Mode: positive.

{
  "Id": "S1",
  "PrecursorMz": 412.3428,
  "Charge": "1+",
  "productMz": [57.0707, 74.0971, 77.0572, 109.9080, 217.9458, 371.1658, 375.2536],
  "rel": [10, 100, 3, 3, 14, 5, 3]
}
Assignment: The ion is C24H46NO4+. (p = 0.96). Observed at 5.1 min.
Annotated peaks: m/z 57.0707 C4H9+ | m/z 74.0971 C4H12N+

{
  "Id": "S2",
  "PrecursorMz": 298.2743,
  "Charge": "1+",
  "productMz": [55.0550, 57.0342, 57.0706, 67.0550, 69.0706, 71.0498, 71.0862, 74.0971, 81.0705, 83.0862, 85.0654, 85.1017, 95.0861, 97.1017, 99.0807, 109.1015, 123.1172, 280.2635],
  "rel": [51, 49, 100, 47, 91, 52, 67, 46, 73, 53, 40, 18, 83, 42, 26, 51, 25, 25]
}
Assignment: The ion is C18H36NO2+. May be an in-source fragment. (p = 1.00). Observed at 5.4 min.
Annotated peaks: m/z 55.0550 C4H7+ | m/z 57.0342 C3H5O+ | m/z 57.0706 C4H9+ | m/z 67.0550 C5H7+ | m/z 69.0706 C5H9+ | m/z 71.0498 C4H7O+ | m/z 71.0862 C5H11+ | m/z 74.0971 C4H12N+ | m/z 81.0705 C6H9+ | m/z 83.0862 C6H11+ | m/z 85.0654 C5H9O+ | m/z 85.1017 C6H13+ | m/z 95.0861 C7H11+ | m/z 97.1017 C7H13+ | m/z 99.0807 C6H11O+ | m/z 109.1015 C8H13+ | m/z 123.1172 C9H15+ | m/z 280.2635 C18H34NO+ (H2O lost)

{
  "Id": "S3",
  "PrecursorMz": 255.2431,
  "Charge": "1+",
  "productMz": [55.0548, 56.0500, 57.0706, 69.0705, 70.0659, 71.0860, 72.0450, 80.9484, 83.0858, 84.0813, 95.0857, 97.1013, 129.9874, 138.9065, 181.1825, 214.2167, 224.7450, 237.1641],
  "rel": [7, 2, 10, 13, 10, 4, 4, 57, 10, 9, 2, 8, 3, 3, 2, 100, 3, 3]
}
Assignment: The ion is C15H31N2O+. This ion alone may not settle the call. (p = 0.98). Observed at 5.5 min.
Annotated peaks: m/z 55.0548 C4H7+ | m/z 57.0706 C4H9+ | m/z 69.0705 C5H9+ | m/z 70.0659 C4H8N+ | m/z 83.0858 C6H11+ | m/z 84.0813 C5H10N+ | m/z 97.1013 C7H13+ | m/z 214.2167 C13H28NO+ (C2H3N lost)

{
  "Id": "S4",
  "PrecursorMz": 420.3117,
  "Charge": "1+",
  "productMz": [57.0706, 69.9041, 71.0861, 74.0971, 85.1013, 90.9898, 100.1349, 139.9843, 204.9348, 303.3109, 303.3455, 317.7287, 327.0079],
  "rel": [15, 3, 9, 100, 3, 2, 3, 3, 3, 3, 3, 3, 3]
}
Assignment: The ion is C25H42NO4+. (p = 0.98). Observed at 4.8 min.
Annotated peaks: m/z 57.0706 C4H9+ | m/z 71.0861 C5H11+ | m/z 74.0971 C4H12N+

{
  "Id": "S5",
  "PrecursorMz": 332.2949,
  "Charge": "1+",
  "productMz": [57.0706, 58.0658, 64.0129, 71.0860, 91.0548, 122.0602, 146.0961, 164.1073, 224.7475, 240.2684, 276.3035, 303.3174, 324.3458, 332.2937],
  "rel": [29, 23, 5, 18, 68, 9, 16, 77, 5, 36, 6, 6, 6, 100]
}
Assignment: The ion is C22H38NO+. (p = 0.99). Observed at 5.7 min.
Annotated peaks: m/z 57.0706 C4H9+ | m/z 58.0658 C3H8N+ | m/z 71.0860 C5H11+ | m/z 91.0548 C7H7+ | m/z 122.0602 C7H8NO+ | m/z 146.0961 C10H12N+ | m/z 164.1073 C10H14NO+ | m/z 240.2684 C16H34N+ (C6H4O lost) | m/z 332.2937 precursor
Possible structures (probability): dodecyl-dimethyl-phenacylazanium, CCCCCCCCCCCC[N+](C)(C)CC(=O)c1ccccc1 as [M]+: 0.28 | CCCCCCCCCCCCNC(=O)c1ccc(CCC)cc1 as [M+H]+ (in silico): 0.03 | none of these: 0.69

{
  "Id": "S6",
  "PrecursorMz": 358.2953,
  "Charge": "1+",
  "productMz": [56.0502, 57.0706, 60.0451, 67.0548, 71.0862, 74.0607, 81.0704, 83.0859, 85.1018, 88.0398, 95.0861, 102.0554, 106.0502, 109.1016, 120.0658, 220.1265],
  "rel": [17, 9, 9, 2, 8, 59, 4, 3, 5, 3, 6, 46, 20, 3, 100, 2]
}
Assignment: The ion is C20H40NO4+. Likely class: Carboxylic acids and derivatives. (p = 1.00). Observed at 5.3 min.
Annotated peaks: m/z 56.0502 C3H6N+ | m/z 57.0706 C4H9+ | m/z 60.0451 C2H6NO+ | m/z 71.0862 C5H11+ | m/z 74.0607 C3H8NO+ | m/z 85.1018 C6H13+ | m/z 95.0861 C7H11+ | m/z 102.0554 C4H8NO2+ | m/z 106.0502 C3H8NO3+ | m/z 120.0658 C4H10NO3+

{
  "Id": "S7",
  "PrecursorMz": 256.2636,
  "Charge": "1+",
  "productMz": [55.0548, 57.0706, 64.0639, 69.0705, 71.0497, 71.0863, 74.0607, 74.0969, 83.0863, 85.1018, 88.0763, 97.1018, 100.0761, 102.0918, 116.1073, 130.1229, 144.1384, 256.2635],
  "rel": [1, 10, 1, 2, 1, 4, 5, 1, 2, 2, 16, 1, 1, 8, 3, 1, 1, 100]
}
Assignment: The ion is C16H34NO+. Likely class: Fatty Acyls. May be an in-source fragment. (p = 1.00). Observed at 5.5 min.
Annotated peaks: m/z 55.0548 C4H7+ | m/z 57.0706 C4H9+ | m/z 69.0705 C5H9+ | m/z 71.0497 C4H7O+ | m/z 71.0863 C5H11+ | m/z 74.0607 C3H8NO+ | m/z 74.0969 C4H12N+ | m/z 83.0863 C6H11+ | m/z 85.1018 C6H13+ | m/z 88.0763 C4H10NO+ | m/z 97.1018 C7H13+ | m/z 100.0761 C5H10NO+ | m/z 102.0918 C5H12NO+ | m/z 116.1073 C6H14NO+ | m/z 130.1229 C7H16NO+ | m/z 144.1384 C8H18NO+ | m/z 256.2635 precursor

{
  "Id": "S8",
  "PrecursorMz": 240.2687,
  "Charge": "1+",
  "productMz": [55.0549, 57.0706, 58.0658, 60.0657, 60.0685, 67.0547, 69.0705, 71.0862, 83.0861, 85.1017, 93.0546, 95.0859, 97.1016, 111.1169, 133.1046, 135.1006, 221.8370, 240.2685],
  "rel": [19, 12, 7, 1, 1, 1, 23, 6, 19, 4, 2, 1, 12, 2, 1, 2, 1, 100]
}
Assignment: Likely formula C16H33N ([M+H]+, ion C16H34N+). (p = 0.91). Observed at 5.4 min.
Annotated peaks: m/z 55.0549 C4H7+ | m/z 57.0706 C4H9+ | m/z 58.0658 C3H8N+ | m/z 69.0705 C5H9+ | m/z 71.0862 C5H11+ | m/z 83.0861 C6H11+ | m/z 85.1017 C6H13+ | m/z 97.1016 C7H13+ | m/z 111.1169 C8H15+ | m/z 240.2685 precursor
Possible structures for C16H33N [M+H]+ (probability): 2-decyl-6-methylpiperidine, CCCCCCCCCCC1CCCC(C)N1: 0.36 | hexadec-7-en-1-amine, CCCCCCCCC=CCCCCCCN: 0.09 | none of these: 0.55

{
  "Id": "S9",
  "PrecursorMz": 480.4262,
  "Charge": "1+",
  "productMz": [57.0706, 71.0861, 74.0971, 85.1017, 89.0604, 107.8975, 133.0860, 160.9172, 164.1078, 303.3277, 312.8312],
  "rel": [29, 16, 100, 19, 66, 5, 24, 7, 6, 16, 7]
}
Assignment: The ion is C26H58NO6+. Likely class: Organooxygen compounds. (p = 0.98). Observed at 5.8 min.
Annotated peaks: m/z 57.0706 C4H9+ | m/z 71.0861 C5H11+ | m/z 85.1017 C6H13+ | m/z 164.1078 C10H14NO+

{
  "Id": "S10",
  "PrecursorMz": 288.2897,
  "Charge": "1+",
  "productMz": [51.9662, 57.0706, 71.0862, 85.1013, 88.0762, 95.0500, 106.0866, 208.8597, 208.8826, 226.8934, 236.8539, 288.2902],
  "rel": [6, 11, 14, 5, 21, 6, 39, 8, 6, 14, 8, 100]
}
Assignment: The ion is C17H38NO2+. (p = 0.98). Observed at 7.9 min.
Annotated peaks: m/z 57.0706 C4H9+ | m/z 71.0862 C5H11+ | m/z 85.1013 C6H13+ | m/z 288.2902 precursor

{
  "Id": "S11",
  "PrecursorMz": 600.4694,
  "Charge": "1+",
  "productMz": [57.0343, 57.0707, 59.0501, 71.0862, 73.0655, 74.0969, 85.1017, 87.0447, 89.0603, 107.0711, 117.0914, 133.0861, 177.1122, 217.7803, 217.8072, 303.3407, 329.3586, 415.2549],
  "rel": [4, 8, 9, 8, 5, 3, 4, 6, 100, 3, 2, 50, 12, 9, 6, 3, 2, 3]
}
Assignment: Tentative: Polidocanol (C30H62O10, [M+NH4]+), C(COCCOCCOCCOCCOCCOCCOCCOCCCCCCCCCCCC)OCCO, or a close isomer. The spectrum does not place double bonds or branches. (Organooxygen compounds). Observed at 5.3 min.
Annotated peaks: m/z 57.0707 C4H9+ | m/z 71.0862 C5H11+ | m/z 73.0655 C4H9O+ | m/z 85.1017 C6H13+ | m/z 89.0603 C4H9O2+ | m/z 117.0914 C6H13O2+ | m/z 133.0861 C6H13O3+ | m/z 177.1122 C8H17O4+

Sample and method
Organism or sample type: Bacillus subtilis
Run details: treatment: asulam
Data set: ChemProp2-Xenobiotic Metabolism
